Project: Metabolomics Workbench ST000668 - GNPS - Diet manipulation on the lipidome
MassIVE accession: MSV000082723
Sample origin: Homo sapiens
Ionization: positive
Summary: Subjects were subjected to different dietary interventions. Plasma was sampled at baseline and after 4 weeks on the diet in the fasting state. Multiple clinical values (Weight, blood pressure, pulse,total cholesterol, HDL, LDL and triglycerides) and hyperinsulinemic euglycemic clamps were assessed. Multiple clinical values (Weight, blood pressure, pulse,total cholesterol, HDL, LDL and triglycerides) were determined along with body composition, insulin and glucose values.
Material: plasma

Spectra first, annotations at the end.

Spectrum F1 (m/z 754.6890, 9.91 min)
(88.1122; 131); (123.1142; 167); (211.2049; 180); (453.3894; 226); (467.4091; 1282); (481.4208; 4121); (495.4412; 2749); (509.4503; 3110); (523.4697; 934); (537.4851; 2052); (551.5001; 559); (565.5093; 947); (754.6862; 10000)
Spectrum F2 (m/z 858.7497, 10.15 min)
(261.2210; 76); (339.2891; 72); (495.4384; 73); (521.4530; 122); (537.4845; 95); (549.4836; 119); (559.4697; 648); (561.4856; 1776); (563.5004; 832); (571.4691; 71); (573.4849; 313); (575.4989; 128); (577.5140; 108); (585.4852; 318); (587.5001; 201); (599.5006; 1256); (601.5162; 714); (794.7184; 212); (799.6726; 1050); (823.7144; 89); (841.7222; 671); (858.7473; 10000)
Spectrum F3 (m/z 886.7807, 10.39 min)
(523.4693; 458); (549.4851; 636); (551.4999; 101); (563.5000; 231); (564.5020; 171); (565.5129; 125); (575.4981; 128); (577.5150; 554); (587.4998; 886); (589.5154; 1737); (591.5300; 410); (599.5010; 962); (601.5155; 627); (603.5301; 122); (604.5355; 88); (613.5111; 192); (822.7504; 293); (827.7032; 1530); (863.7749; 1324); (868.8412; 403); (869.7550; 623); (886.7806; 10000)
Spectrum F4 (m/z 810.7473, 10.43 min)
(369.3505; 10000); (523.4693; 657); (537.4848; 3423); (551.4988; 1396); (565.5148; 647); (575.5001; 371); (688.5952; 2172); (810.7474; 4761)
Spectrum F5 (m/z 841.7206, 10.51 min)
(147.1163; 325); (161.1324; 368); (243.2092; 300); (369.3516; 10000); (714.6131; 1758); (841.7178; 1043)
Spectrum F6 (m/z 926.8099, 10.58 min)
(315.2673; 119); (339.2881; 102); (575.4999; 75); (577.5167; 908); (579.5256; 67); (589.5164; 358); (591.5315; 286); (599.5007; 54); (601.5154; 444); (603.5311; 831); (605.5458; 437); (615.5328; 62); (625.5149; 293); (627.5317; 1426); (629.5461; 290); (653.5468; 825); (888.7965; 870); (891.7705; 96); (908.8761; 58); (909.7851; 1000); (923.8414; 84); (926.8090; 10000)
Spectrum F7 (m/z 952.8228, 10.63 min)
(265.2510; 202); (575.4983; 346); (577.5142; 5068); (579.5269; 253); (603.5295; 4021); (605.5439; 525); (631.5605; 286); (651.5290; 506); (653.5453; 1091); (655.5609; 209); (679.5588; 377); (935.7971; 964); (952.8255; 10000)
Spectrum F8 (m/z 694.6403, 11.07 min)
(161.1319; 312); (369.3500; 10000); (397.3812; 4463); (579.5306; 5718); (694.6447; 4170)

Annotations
F1 (754.6890): The ion is C46H92NO6+.
Assigned peaks: 211.2049 C14H27O+; 467.4091 C29H55O4+; 481.4208 C30H57O4+; 495.4412 C31H59O4+; 523.4697 C33H63O4+; 537.4851 C34H65O4+; 551.5001 C35H67O4+; 754.6862 C46H92NO6+ (precursor)
F2 (858.7497): The ion is C54H100NO6+.
Assigned peaks: 261.2210 C18H29O+; 339.2891 C21H39O3+; 495.4384 C31H59O4+; 521.4530 C33H61O4+; 537.4845 C34H65O4+; 549.4836 C35H65O4+; 559.4697 C36H63O4+; 561.4856 C36H65O4+; 563.5004 C36H67O4+; 573.4849 C37H65O4+; 575.4989 C37H67O4+; 577.5140 C37H69O4+; 585.4852 C38H65O4+; 587.5001 C38H67O4+; 599.5006 C39H67O4+; 601.5162 C39H69O4+; 794.7184 C49H96NO6+ (C5H4 lost); 823.7144 C54H95O5+ (H2O + NH3 lost); 841.7222 C54H97O6+ (NH3 lost); 858.7473 C54H100NO6+ (precursor)
F3 (886.7807): The ion is C56H104NO6+.
Assigned peaks: 523.4693 C33H63O4+; 549.4851 C35H65O4+; 551.4999 C35H67O4+; 563.5000 C36H67O4+; 575.4981 C37H67O4+; 577.5150 C37H69O4+; 587.4998 C38H67O4+; 589.5154 C38H69O4+; 591.5300 C38H71O4+; 599.5010 C39H67O4+; 601.5155 C39H69O4+; 603.5301 C39H71O4+; 822.7504 C51H100NO6+ (C5H4 lost); 869.7550 C56H101O6+ (NH3 lost); 886.7806 C56H104NO6+ (precursor)
F4 (810.7473): Lipid: TG 47:0 (C50H96O6, [M+NH4]+).
Assigned peaks: 369.3505 C27H45+; 523.4693 C33H63O4+; 537.4848 C34H65O4+; 551.4988 C35H67O4+; 565.5148 C36H69O4+; 810.7474 C50H100NO6+ (precursor)
F5 (841.7206): Tentative composition C52H98NaO6+.
Assigned peaks: 369.3516 C27H45+; 841.7178 C52H98NaO6+ (precursor)
F6 (926.8099): The ion is C59H108NO6+. Class: Glycerolipids.
Assigned peaks: 315.2673 C22H35O+; 339.2881 C21H39O3+; 575.4999 C37H67O4+; 577.5167 C37H69O4+; 589.5164 C38H69O4+; 591.5315 C38H71O4+; 601.5154 C39H69O4+; 603.5311 C39H71O4+; 605.5458 C39H73O4+; 615.5328 C40H71O4+; 625.5149 C41H69O4+; 627.5317 C41H71O4+; 629.5461 C41H73O4+; 653.5468 C43H73O4+; 888.7965 C56H106NO6+ (C3H2 lost); 909.7851 C59H105O6+ (NH3 lost); 926.8090 C59H108NO6+ (precursor)
F7 (952.8228): Ion C61H110NO6+, likely [M+NH4]+ of C61H106O6; structure open.
Assigned peaks: 575.4983 C37H67O4+; 577.5142 C37H69O4+; 603.5295 C39H71O4+; 631.5605 C41H75O4+; 651.5290 C43H71O4+; 653.5453 C43H73O4+; 655.5609 C43H75O4+; 952.8255 C61H110NO6+ (precursor)
F8 (694.6403): [M+NH4]+ of C47H80O2: SE 29:1/18:2, CCCCCC=CCC=CCCCCCCCC(=O)OC1CCC2(C)C(=CCC3C2CCC2(C)C(C(C)CCC(CC)C(C)C)CCC32)C1, or an isomer much like it. Class: Steroids and steroid derivatives.
Assigned peaks: 369.3500 C27H45+; 397.3812 C29H49+; 694.6447 C47H84NO2+ (precursor)
Candidates for C47H80O2 [M+NH4]+, with the chance of each: SE 29:1/18:2, CCCCCC=CCC=CCCCCCCCC(=O)OC1CCC2(C)C(=CCC3C2CCC2(C)C(C(C)CCC(CC)C(C)C)CCC32)C1, p=0.46; CCCCCC1CC1CC1CC1CCCCCCCC(=O)OC1CCC2(C)C(=CCC3C2CCC2(C)C(C(C)CCCC(C)C)CCC32)C1, p=0.09; not listed, p=0.45
